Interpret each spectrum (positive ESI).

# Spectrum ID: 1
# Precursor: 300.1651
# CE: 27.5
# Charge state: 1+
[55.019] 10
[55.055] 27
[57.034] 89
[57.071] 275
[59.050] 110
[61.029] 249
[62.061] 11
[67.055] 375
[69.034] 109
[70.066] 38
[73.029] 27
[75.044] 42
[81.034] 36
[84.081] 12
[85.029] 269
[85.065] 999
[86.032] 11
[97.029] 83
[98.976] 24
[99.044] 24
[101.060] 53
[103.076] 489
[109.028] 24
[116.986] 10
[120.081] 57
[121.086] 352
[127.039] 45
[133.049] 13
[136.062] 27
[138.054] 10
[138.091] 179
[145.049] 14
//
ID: C11H26NO8+; most likely C11H22O8 as [M+NH4]+. No structure assigned.
Peaks: 127.039 C6H7O3+; 121.086 C5H13O3+; 103.076 C5H11O2+; 101.060 C5H9O2+; 97.029 C5H5O2+; 85.065 C5H9O+; 85.029 C4H5O2+; 75.044 C3H7O2+; 69.034 C4H5O+; 67.055 C5H7+; 61.029 C2H5O2+; 59.050 C3H7O+; 57.071 C4H9+; 57.034 C3H5O+

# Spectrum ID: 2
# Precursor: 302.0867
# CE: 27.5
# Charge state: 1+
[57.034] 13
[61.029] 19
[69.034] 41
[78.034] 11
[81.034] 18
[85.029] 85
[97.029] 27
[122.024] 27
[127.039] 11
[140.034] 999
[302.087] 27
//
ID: The ion is C12H16NO8+.
Peaks: 302.087 precursor; 140.034 C6H6NO3+; 85.029 C4H5O2+; 69.034 C4H5O+

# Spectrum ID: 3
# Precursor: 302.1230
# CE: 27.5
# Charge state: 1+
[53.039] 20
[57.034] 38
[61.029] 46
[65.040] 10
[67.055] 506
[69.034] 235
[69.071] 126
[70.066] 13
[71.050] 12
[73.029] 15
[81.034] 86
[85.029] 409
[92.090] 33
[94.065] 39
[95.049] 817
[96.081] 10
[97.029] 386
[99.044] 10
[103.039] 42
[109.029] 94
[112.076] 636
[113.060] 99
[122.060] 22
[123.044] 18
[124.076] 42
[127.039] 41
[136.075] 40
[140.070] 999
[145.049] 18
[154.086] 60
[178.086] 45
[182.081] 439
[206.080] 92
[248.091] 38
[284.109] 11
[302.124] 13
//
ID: The ion is C13H20NO7+.
Peaks: 302.124 precursor; 182.081 C9H12NO3+; 178.086 C10H12NO2+; 154.086 C8H12NO2+; 140.070 C7H10NO2+; 136.075 C8H10NO+; 127.039 C6H7O3+; 124.076 C7H10NO+; 113.060 C6H9O2+; 112.076 C6H10NO+; 109.029 C6H5O2+; 103.039 C4H7O3+; 97.029 C5H5O2+; 95.049 C6H7O+; 85.029 C4H5O2+; 81.034 C5H5O+; 69.071 C5H9+; 69.034 C4H5O+; 67.055 C5H7+; 61.029 C2H5O2+

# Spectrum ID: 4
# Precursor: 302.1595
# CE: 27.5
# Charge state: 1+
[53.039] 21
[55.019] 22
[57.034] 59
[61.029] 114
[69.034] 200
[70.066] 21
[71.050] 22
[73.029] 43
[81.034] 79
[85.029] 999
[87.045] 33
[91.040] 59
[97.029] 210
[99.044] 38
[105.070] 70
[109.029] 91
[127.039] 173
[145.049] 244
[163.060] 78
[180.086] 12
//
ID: C14H20O6, [M+NH4]+: Phenylethyl 2-Glucoside or an isomer (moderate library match). OCC1OC(OCCc2ccccc2)C(O)C(O)C1O. Class: Organooxygen compounds. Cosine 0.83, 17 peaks.
Peaks: 163.060 C6H11O5+; 145.049 C6H9O4+; 127.039 C6H7O3+; 109.029 C6H5O2+; 105.070 C8H9+; 99.044 C5H7O2+; 97.029 C5H5O2+; 91.040 C3H7O3+; 87.045 C4H7O2+; 85.029 C4H5O2+; 81.034 C5H5O+; 73.029 C3H5O2+; 71.050 C4H7O+; 69.034 C4H5O+; 61.029 C2H5O2+; 57.034 C3H5O+; 55.019 C3H3O+

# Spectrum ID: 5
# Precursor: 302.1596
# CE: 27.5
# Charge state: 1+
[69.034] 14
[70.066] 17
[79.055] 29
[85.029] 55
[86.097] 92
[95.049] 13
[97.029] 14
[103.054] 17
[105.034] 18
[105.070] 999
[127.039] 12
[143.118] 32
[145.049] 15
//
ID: The ion is C14H24NO6+.
Peaks: 105.070 C8H9+; 85.029 C4H5O2+

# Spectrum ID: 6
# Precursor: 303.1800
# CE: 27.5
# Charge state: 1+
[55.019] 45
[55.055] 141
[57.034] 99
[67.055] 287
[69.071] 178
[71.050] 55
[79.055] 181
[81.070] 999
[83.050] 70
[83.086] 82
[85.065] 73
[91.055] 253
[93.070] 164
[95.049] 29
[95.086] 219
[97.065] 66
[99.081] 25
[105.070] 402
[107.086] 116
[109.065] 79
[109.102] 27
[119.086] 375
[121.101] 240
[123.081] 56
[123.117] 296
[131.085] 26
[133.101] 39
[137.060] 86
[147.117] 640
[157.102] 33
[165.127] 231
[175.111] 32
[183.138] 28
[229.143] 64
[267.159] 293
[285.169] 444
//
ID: C15H27O6+; most likely C15H26O6 as [M+H]+. No structure assigned.
Peaks: 285.169 C15H25O5+; 267.159 C15H23O4+; 229.143 C12H21O4+; 165.127 C11H17O+; 147.117 C11H15+; 137.060 C8H9O2+; 123.117 C9H15+; 123.081 C8H11O+; 121.101 C9H13+; 119.086 C9H11+; 109.065 C7H9O+; 107.086 C8H11+; 105.070 C8H9+; 97.065 C6H9O+; 95.086 C7H11+; 93.070 C7H9+; 91.055 C7H7+; 85.065 C5H9O+; 83.086 C6H11+; 83.050 C5H7O+; 81.070 C6H9+; 79.055 C6H7+; 71.050 C4H7O+; 69.071 C5H9+; 67.055 C5H7+; 57.034 C3H5O+; 55.055 C4H7+; 55.019 C3H3O+

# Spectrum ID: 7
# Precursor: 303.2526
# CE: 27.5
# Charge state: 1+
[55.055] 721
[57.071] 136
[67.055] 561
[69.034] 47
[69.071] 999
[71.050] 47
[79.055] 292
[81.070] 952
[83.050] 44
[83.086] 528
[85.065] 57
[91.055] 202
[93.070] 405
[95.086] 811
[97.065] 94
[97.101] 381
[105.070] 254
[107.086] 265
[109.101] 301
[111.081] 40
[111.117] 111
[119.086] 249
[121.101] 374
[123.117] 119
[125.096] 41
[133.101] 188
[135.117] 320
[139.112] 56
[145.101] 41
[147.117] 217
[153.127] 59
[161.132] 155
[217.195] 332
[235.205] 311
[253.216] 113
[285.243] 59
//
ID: C17H35O4+; most likely C17H34O4 as [M+H]+. No structure assigned.
Possible structures for C17H34O4 [M+H]+ (probability): 0.06 9,17-dihydroxyheptadecanoic acid, O=C(O)CCCCCCCC(O)CCCCCCCCO; 0.05 methyl 8,16-dihydroxyhexadecanoate, COC(=O)CCCCCCC(O)CCCCCCCCO; 0.04 methyl 10,16-dihydroxyhexadecanoate, COC(=O)CCCCCCCCC(O)CCCCCCO; 0.03 methyl 9,16-dihydroxyhexadecanoate, COC(=O)CCCCCCCC(O)CCCCCCCO; 0.82 not listed
Peaks: 285.243 C17H33O3+; 253.216 C16H29O2+; 235.205 C16H27O+; 217.195 C16H25+; 161.132 C12H17+; 153.127 C10H17O+; 147.117 C11H15+; 145.101 C11H13+; 139.112 C9H15O+; 135.117 C10H15+; 133.101 C10H13+; 125.096 C8H13O+; 123.117 C9H15+; 121.101 C9H13+; 119.086 C9H11+; 111.117 C8H15+; 111.081 C7H11O+; 109.101 C8H13+; 107.086 C8H11+; 105.070 C8H9+; 97.101 C7H13+; 97.065 C6H9O+; 95.086 C7H11+; 93.070 C7H9+; 91.055 C7H7+; 85.065 C5H9O+; 83.086 C6H11+; 83.050 C5H7O+; 81.070 C6H9+; 79.055 C6H7+; 71.050 C4H7O+; 69.071 C5H9+; 69.034 C4H5O+; 67.055 C5H7+; 57.071 C4H9+; 55.055 C4H7+

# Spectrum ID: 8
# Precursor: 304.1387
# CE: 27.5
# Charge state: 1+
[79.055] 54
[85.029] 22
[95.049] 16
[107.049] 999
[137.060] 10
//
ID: The ion is C13H22NO7+. Class: Organooxygen compounds.
Peaks: 107.049 C7H7O+; 79.055 C6H7+

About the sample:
Study organism: Prunus persica
Instrument: Q Exactive
Study: Reference metabolome of Prunus persica, several tissues, redundant spectra removed
